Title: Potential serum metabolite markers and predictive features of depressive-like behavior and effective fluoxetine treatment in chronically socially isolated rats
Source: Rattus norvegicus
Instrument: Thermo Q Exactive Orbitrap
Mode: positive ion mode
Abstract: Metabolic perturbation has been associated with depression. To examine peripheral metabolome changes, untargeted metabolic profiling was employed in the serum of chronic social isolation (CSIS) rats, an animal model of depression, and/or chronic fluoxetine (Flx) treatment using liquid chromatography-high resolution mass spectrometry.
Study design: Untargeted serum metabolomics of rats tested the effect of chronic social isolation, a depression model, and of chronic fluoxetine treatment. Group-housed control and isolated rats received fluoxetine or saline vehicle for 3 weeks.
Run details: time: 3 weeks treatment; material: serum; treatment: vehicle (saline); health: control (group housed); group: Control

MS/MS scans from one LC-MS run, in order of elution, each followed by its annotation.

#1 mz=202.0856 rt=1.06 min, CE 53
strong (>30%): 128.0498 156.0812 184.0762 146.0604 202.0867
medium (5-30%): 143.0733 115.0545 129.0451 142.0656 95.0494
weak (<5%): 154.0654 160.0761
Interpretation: Ion C12H12NO2+; neutral C12H11NO2, RDBE 8; structure open.
Peak assignments: 202.0867 = precursor | 184.0762 = C12H10NO+ (H2O lost) | 160.0761 = C10H10NO+ (C2H2O lost) | 156.0812 = C11H10N+ (CH2O2 lost) | 154.0654 = C11H8N+ (CH4O2 lost) | 146.0604 = C9H8NO+ (C3H4O lost) | 143.0733 = C10H9N+• | 142.0656 = C10H8N+ (C2H4O2 lost) | 128.0498 = C9H6N+ (C3H6O2 lost) | 115.0545 = C9H7+ (C3H5NO2 lost) | 95.0494 = C6H7O+

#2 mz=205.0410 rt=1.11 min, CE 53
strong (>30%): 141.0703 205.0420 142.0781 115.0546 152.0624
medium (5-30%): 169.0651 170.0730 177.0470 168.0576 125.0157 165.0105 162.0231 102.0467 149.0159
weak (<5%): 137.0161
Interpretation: Composition C12H10ClO+; not identified further. May be an in-source fragment. Confidence 0.99.
Peak assignments: 205.0420 = precursor | 177.0470 = C11H10Cl+ (CO lost) | 170.0730 = C12H10O+• | 169.0651 = C12H9O+ (HCl lost) | 165.0105 = C9H6ClO+ (C3H4 lost) | 152.0624 = C12H8+• | 149.0159 = C9H6Cl+ (C3H4O lost) | 142.0781 = C11H10+• | 141.0703 = C11H9+ (CHClO lost) | 137.0161 = C8H6Cl+ (C4H4O lost) | 125.0157 = C7H6Cl+ (C5H4O lost) | 115.0546 = C9H7+ (C3H3ClO lost)

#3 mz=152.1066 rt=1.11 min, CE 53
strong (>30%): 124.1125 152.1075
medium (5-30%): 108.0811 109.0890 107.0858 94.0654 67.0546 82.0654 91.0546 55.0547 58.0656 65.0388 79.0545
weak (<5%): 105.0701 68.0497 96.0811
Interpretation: Composition C9H14NO+; not identified further. Confidence 0.99.
Peak assignments: 152.1075 = precursor | 124.1125 = C8H14N+ (CO lost) | 108.0811 = C7H10N+ (C2H4O lost) | 107.0858 = C8H11+ (CH3NO lost) | 105.0701 = C8H9+ (CH5NO lost) | 96.0811 = C6H10N+ (C3H4O lost) | 94.0654 = C6H8N+ (C3H6O lost) | 91.0546 = C7H7+ (C2H7NO lost) | 82.0654 = C5H8N+ (C4H6O lost) | 79.0545 = C6H7+ (C3H7NO lost) | 68.0497 = C4H6N+ (C5H8O lost) | 67.0546 = C5H7+ (C4H7NO lost) | 65.0388 = C5H5+ (C4H9NO lost) | 58.0656 = C3H8N+ (C6H6O lost) | 55.0547 = C4H7+ (C5H7NO lost)

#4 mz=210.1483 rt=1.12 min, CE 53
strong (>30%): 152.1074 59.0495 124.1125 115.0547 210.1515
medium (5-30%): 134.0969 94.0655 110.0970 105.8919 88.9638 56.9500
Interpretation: Composition C12H20NO2+; not identified further. Confidence 0.99.
Peak assignments: 210.1515 = precursor | 152.1074 = C9H14NO+ (C3H6O lost) | 134.0969 = C9H12N+ (C3H8O2 lost) | 124.1125 = C8H14N+ (C4H6O2 lost) | 115.0547 = C9H7+ (C3H13NO2 lost) | 110.0970 = C7H12N+ | 94.0655 = C6H8N+ | 59.0495 = C3H7O+

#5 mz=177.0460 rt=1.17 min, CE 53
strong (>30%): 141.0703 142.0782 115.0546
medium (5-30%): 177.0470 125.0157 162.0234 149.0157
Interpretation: Composition C11H10Cl+; not identified further. May be an in-source fragment. Confidence 0.99. Possibly an in-source product of 2.
Peak assignments: 177.0470 = precursor | 162.0234 = C10H7Cl+• | 149.0157 = C9H6Cl+ (C2H4 lost) | 142.0782 = C11H10+• | 141.0703 = C11H9+ (HCl lost) | 125.0157 = C7H6Cl+ (C4H4 lost) | 115.0546 = C9H7+ (C2H3Cl lost)

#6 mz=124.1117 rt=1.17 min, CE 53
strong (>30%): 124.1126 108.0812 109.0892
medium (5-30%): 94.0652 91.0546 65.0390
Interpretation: Composition C8H14N+; not identified further. Confidence 0.99.
Peak assignments: 124.1126 = precursor | 108.0812 = C7H10N+ (CH4 lost) | 94.0652 = C6H8N+ (C2H6 lost) | 65.0390 = C5H5+ (C3H9N lost)

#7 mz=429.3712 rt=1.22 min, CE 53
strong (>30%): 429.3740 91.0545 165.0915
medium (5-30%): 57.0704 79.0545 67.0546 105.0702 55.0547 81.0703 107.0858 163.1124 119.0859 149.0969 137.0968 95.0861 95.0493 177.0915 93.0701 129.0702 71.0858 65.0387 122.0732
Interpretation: Composition C29H49O2+; not identified further. Confidence 0.97.
Peak assignments: 429.3740 = precursor | 177.0915 = C11H13O2+ | 165.0915 = C10H13O2+ | 163.1124 = C11H15O+ | 149.0969 = C10H13O+ | 137.0968 = C9H13O+ | 129.0702 = C10H9+ | 122.0732 = C8H10O+• | 119.0859 = C9H11+ | 107.0858 = C8H11+ | 105.0702 = C8H9+ | 95.0861 = C7H11+ | 95.0493 = C6H7O+ | 93.0701 = C7H9+ | 91.0545 = C7H7+ | 81.0703 = C6H9+ | 79.0545 = C6H7+ | 71.0858 = C5H11+ | 67.0546 = C5H7+ | 65.0387 = C5H5+ | 57.0704 = C4H9+ | 55.0547 = C4H7+

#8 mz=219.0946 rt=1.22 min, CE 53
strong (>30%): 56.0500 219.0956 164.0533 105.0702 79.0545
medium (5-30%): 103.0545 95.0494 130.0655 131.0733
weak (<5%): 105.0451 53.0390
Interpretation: C12H15N2S+; most likely C12H14N2S as [M+H]+. No structure assigned. Confidence 0.96.
Structure candidates for C12H14N2S [M+H]+, most likely first: C#CCNC(=S)Nc1c(C)cccc1C (in silico), p=0.13 | not listed, p=0.87
Peak assignments: 219.0956 = precursor | 164.0533 = C9H10NS+ (C3H5N lost) | 130.0655 = C9H8N+ (C3H7NS lost) | 105.0702 = C8H9+ | 105.0451 = C6H5N2+ | 103.0545 = C8H7+ | 79.0545 = C6H7+ | 56.0500 = C3H6N+ | 53.0390 = C4H5+

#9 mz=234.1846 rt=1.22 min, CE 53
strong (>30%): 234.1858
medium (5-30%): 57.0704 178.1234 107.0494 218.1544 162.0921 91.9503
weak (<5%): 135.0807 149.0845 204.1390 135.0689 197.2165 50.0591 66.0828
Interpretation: C15H24NO+; most likely C15H23NO as [M+H]+. No structure assigned. Confidence 0.90.
Structure candidates for C15H23NO [M+H]+, most likely first: 2,6-ditert-butyl-4-methanimidoylphenol, CC(C)(C)c1cc(C=N)cc(C(C)(C)C)c1O, p=0.13 | not listed, p=0.87
Peak assignments: 234.1858 = precursor | 218.1544 = C14H20NO+ (CH4 lost) | 204.1390 = C13H18NO+ (C2H6 lost) | 178.1234 = C11H16NO+ (C4H8 lost) | 162.0921 = C10H12NO+ (C5H12 lost) | 149.0845 = C9H11NO+• | 135.0807 = C9H11O+ (C6H13N lost) | 135.0689 = C8H9NO+• | 107.0494 = C7H7O+ | 57.0704 = C4H9+

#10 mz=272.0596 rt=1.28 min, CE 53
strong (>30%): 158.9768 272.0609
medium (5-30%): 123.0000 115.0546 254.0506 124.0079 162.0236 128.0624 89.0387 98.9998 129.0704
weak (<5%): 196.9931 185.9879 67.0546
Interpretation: C13H16Cl2NO+; most likely C13H15Cl2NO as [M+H]+. No structure assigned. Confidence 0.80.
Structure candidates for C13H15Cl2NO [M+H]+, most likely first: CNC1(c2cccc(Cl)c2Cl)CCCCC1=O (in silico), p=0.09 | CNC1(c2ccc(Cl)c(Cl)c2)CCCCC1=O (in silico), p=0.05 | not listed, p=0.86
Peak assignments: 272.0609 = precursor | 254.0506 = C13H14Cl2N+ (H2O lost) | 196.9931 = C10H7Cl2+ (C3H9NO lost) | 185.9879 = C8H6Cl2N+ (C5H10O lost) | 158.9768 = C7H5Cl2+ | 129.0704 = C10H9+ | 123.0000 = C7H4Cl+ | 115.0546 = C9H7+ | 98.9998 = C5H4Cl+ | 89.0387 = C7H5+ | 67.0546 = C5H7+

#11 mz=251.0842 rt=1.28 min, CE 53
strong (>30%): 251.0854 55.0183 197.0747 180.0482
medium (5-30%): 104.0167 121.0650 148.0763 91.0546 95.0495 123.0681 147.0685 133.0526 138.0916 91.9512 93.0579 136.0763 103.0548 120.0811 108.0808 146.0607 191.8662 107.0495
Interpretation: C12H15N2O2S+; most likely C12H14N2O2S as [M+H]+. No structure assigned. Confidence 0.71.
Structure candidates for C12H14N2O2S [M+H]+, most likely first: Cc1cc(O)cc(C)c1N=C1NC(=O)CCS1 (in silico), p=0.08 | Cc1ccc(O)c(C)c1NC1=NC(=O)CCS1 (in silico), p=0.05 | not listed, p=0.87
Peak assignments: 251.0854 = precursor | 197.0747 = C9H13N2OS+ (C3H2O lost) | 180.0482 = C9H10NOS+ (C3H5NO lost) | 148.0763 = C9H10NO+ | 147.0685 = C9H9NO+• | 146.0607 = C9H8NO+ | 138.0916 = C8H12NO+ | 136.0763 = C8H10NO+ | 133.0526 = C8H7NO+• | 123.0681 = C7H9NO+• | 121.0650 = C8H9O+ | 120.0811 = C8H10N+ | 108.0808 = C7H10N+ | 107.0495 = C7H7O+ | 104.0167 = C3H6NOS+ | 103.0548 = C8H7+ | 95.0495 = C6H7O+ | 93.0579 = C6H7N+• | 91.0546 = C7H7+ | 55.0183 = C3H3O+

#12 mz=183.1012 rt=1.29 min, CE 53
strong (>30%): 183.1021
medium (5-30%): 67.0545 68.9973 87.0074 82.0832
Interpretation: Composition C10H15O3+; not identified further. Confidence 0.99.
Structure candidates for C10H14O3 [M+H]+, most likely first: 4-hydroxy-6-pentylpyran-2-one, CCCCCc1cc(O)cc(=O)o1, p=0.21 | not listed, p=0.79
Peak assignments: 183.1021 = precursor | 87.0074 = C3H3O3+ (C7H12 lost) | 68.9973 = C3HO2+ | 67.0545 = C5H7+

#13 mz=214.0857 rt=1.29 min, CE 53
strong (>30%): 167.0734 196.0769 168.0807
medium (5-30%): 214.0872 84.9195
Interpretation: C13H12NO2+; most likely C13H11NO2 as [M+H]+. No structure assigned. Confidence 0.99.
Structure candidates for C13H11NO2 [M+H]+, most likely first: 1-quinolin-2-ylcyclopropane-1-carboxylic acid, O=C(O)C1(c2ccc3ccccc3n2)CC1, p=0.10 | N-phenylanthranilic acid, O=C(O)c1ccccc1Nc1ccccc1, p=0.08 | not listed, p=0.82
Peak assignments: 214.0872 = precursor | 196.0769 = C13H10NO+ (H2O lost) | 168.0807 = C12H10N+ (CH2O2 lost) | 167.0734 = C12H9N+•

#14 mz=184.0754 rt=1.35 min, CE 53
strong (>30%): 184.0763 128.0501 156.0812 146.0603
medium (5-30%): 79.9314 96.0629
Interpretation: Composition C12H10NO+; not identified further. Confidence 1.00.
Peak assignments: 184.0763 = precursor | 156.0812 = C11H10N+ (CO lost) | 146.0603 = C9H8NO+ (C3H2 lost) | 128.0501 = C9H6N+ (C3H4O lost)

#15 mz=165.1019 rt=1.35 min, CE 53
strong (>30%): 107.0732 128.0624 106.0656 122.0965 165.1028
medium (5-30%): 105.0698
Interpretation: C9H13N2O+; most likely C9H12N2O as [M+H]+. No structure assigned. Confidence 0.97.
Structure candidates for C9H12N2O [M+H]+, most likely first: (2,6-dimethylphenyl)urea, Cc1cccc(C)c1NC(N)=O, p=0.12 | (2,4-dimethylphenyl)urea, Cc1ccc(NC(N)=O)c(C)c1, p=0.06 | not listed, p=0.82
Peak assignments: 165.1028 = precursor | 122.0965 = C8H12N+ (HNCO lost) | 107.0732 = C7H9N+• | 106.0656 = C7H8N+ (C2H5NO lost) | 105.0698 = C8H9+ (CH4N2O lost)

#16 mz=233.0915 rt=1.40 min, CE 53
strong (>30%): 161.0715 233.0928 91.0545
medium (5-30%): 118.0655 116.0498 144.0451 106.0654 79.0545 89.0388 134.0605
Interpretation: C12H13N2O3+; most likely C12H12N2O3 as [M+H]+. No structure assigned. Confidence 1.00.
Structure candidates for C12H12N2O3 [M+H]+, most likely first: 3-(8-methyl-4-oxoquinazolin-3-yl)propanoic acid, Cc1cccc2c(=O)n(CCC(=O)O)cnc12, p=0.44 | 3-(6-methyl-4-oxoquinazolin-3-yl)propanoic acid, Cc1ccc2ncn(CCC(=O)O)c(=O)c2c1, p=0.06 | 3-(5-methyl-4-oxoquinazolin-3-yl)propanoic acid, Cc1cccc2ncn(CCC(=O)O)c(=O)c12, p=0.04 | not listed, p=0.46
Peak assignments: 233.0928 = precursor | 161.0715 = C9H9N2O+ (C3H4O2 lost) | 144.0451 = C9H6NO+ (C3H7NO2 lost) | 134.0605 = C8H8NO+ (C4H5NO2 lost) | 118.0655 = C8H8N+ | 116.0498 = C8H6N+ | 106.0654 = C7H8N+ | 91.0545 = C7H7+ | 89.0388 = C7H5+ | 79.0545 = C6H7+

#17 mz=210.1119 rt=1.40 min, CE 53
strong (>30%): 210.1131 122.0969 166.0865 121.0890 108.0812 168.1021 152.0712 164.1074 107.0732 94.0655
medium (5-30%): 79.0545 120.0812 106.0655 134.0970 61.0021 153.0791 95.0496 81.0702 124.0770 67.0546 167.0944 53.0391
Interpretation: C11H16NO3+; most likely C11H15NO3 as [M+H]+. No structure assigned. Confidence 0.76.
Peak assignments: 210.1131 = precursor | 168.1021 = C9H14NO2+ (C2H2O lost) | 167.0944 = C9H13NO2+• | 166.0865 = C9H12NO2+ (C2H4O lost) | 164.1074 = C10H14NO+ (CH2O2 lost) | 153.0791 = C8H11NO2+• | 152.0712 = C8H10NO2+ (C3H6O lost) | 134.0970 = C9H12N+ (C2H4O3 lost) | 124.0770 = C7H10NO+ (C4H6O2 lost) | 122.0969 = C8H12N+ (C3H4O3 lost) | 121.0890 = C8H11N+• | 120.0812 = C8H10N+ (C3H6O3 lost) | 108.0812 = C7H10N+ | 107.0732 = C7H9N+• | 106.0655 = C7H8N+ | 95.0496 = C6H7O+ | 94.0655 = C6H8N+ | 81.0702 = C6H9+ | 79.0545 = C6H7+ | 67.0546 = C5H7+ | 53.0391 = C4H5+

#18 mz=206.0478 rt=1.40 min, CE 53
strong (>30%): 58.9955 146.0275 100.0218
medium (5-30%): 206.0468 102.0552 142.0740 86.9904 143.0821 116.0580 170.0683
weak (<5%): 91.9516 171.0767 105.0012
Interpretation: C7H12NO4S+; most likely C7H11NO4S as [M+H]+. No structure assigned. Likely class: Carboxylic acids and derivatives. Confidence 0.99.
Peak assignments: 206.0468 = precursor | 146.0275 = C5H8NO2S+ (C2H4O2 lost) | 105.0012 = C3H5O2S+ | 102.0552 = C4H8NO2+ | 100.0218 = C4H6NS+ | 86.9904 = C3H3OS+ | 58.9955 = C2H3S+

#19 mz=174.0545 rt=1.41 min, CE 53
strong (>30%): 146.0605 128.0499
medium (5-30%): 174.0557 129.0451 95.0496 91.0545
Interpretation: Composition C10H8NO2+; not identified further. Likely class: Indoles and derivatives. Confidence 1.00.
Structure candidates for C10H9NO3 [M+H-H2O]+, most likely first: (2-oxo-2,3-dihydro-1H-indol-3-yl)acetic acid, O=C(O)CC1C(O)=Nc2ccccc21, p=0.30 | not listed, p=0.70
Peak assignments: 174.0557 = precursor | 146.0605 = C9H8NO+ (CO lost) | 128.0499 = C9H6N+ (CH2O2 lost) | 91.0545 = C7H7+ (C3HNO2 lost)

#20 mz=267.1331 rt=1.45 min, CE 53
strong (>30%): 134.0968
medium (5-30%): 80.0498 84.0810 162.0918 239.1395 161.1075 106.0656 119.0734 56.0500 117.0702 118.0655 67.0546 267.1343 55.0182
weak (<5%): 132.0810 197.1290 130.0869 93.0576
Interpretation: C13H19N2O4+; most likely C13H18N2O4 as [M+H]+. No structure assigned. Confidence 0.90.
Structure candidates for C13H18N2O4 [M+H]+, most likely first: CC(=O)NC(CCCCn1cccc1C=O)C(=O)O (in silico), p=0.22 | not listed, p=0.78
Peak assignments: 267.1343 = precursor | 239.1395 = C12H19N2O3+ (CO lost) | 197.1290 = C10H17N2O2+ (C3H2O2 lost) | 162.0918 = C10H12NO+ | 161.1075 = C10H13N2+ | 134.0968 = C9H12N+ | 132.0810 = C9H10N+ | 130.0869 = C6H12NO2+ | 119.0734 = C8H9N+• | 118.0655 = C8H8N+ | 117.0702 = C9H9+ | 106.0656 = C7H8N+ | 84.0810 = C5H10N+ | 80.0498 = C5H6N+ | 67.0546 = C5H7+ | 56.0500 = C3H6N+ | 55.0182 = C3H3O+

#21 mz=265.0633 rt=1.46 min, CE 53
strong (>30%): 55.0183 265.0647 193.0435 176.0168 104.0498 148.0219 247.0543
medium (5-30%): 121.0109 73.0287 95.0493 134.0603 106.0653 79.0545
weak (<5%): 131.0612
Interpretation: C12H13N2O3S+; most likely C12H12N2O3S as [M+H]+. No structure assigned. Confidence 0.93.
Peak assignments: 265.0647 = precursor | 247.0543 = C12H11N2O2S+ (H2O lost) | 193.0435 = C9H9N2OS+ (C3H4O2 lost) | 176.0168 = C9H6NOS+ (C3H7NO2 lost) | 148.0219 = C8H6NS+ | 134.0603 = C8H8NO+ | 131.0612 = C8H7N2+ | 121.0109 = C7H5S+ | 106.0653 = C7H8N+ | 104.0498 = C7H6N+ | 95.0493 = C6H7O+ | 79.0545 = C6H7+ | 73.0287 = C3H5O2+ | 55.0183 = C3H3O+

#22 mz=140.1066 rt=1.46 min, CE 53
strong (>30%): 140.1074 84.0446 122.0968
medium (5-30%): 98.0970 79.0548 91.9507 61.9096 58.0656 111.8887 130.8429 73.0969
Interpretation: Composition C8H14NO+; not identified further. Confidence 0.93.
Peak assignments: 140.1074 = precursor | 122.0968 = C8H12N+ (H2O lost) | 98.0970 = C6H12N+ (C2H2O lost) | 84.0446 = C4H6NO+ (C4H8 lost) | 79.0548 = C6H7+ (C2H7NO lost) | 58.0656 = C3H8N+ (C5H6O lost)

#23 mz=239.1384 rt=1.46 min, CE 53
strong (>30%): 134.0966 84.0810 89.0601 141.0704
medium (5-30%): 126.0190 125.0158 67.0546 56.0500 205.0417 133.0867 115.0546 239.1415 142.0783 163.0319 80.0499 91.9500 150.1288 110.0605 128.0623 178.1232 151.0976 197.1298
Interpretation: C12H19N2O3+; most likely C12H18N2O3 as [M+H]+. No structure assigned. Likely class: Carboxylic acids and derivatives. Confidence 0.93.
Structure candidates for C12H18N2O3 [M+H]+, most likely first: CC(=O)NC(CCCCn1cccc1)C(=O)O (in silico), p=0.22 | not listed, p=0.78
Peak assignments: 239.1415 = precursor | 197.1298 = C10H17N2O2+ (C2H2O lost) | 178.1232 = C11H16NO+ (CH3NO2 lost) | 150.1288 = C10H16N+ (C2H3NO3 lost) | 142.0783 = C11H10+• | 141.0704 = C11H9+ (CH10N2O3 lost) | 134.0966 = C9H12N+ | 128.0623 = C10H8+• | 126.0190 = C5H4NO3+ | 115.0546 = C9H7+ | 110.0605 = C6H8NO+ | 84.0810 = C5H10N+ | 80.0499 = C5H6N+ | 67.0546 = C5H7+ | 56.0500 = C3H6N+

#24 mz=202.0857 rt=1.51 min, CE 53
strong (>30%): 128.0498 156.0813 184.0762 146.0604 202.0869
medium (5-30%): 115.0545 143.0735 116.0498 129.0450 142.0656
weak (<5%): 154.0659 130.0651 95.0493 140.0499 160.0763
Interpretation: Level 4: C12H11NO2 | [M+H]+.
Peak assignments: 202.0869 = precursor | 184.0762 = C12H10NO+ (H2O lost) | 160.0763 = C10H10NO+ (C2H2O lost) | 156.0813 = C11H10N+ (CH2O2 lost) | 154.0659 = C11H8N+ (CH4O2 lost) | 146.0604 = C9H8NO+ (C3H4O lost) | 143.0735 = C10H9N+• | 142.0656 = C10H8N+ (C2H4O2 lost) | 140.0499 = C10H6N+ (C2H6O2 lost) | 130.0651 = C9H8N+ (C3H4O2 lost) | 128.0498 = C9H6N+ (C3H6O2 lost) | 116.0498 = C8H6N+ (C4H6O2 lost) | 115.0545 = C9H7+ (C3H5NO2 lost) | 95.0493 = C6H7O+

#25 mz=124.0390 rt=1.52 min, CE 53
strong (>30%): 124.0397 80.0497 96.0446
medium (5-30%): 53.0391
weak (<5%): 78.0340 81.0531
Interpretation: Level 2: nicotinic acid | C6H5NO2 | [M+H]+ | O=C(O)c1cccnc1 The isomer Isonicotinic acid (O=C(O)c1ccncc1) fits about as well.
Peak assignments: 124.0397 = precursor | 96.0446 = C5H6NO+ (CO lost) | 80.0497 = C5H6N+ (CO2 lost) | 78.0340 = C5H4N+ (CH2O2 lost) | 53.0391 = C4H5+ (C2HNO2 lost)
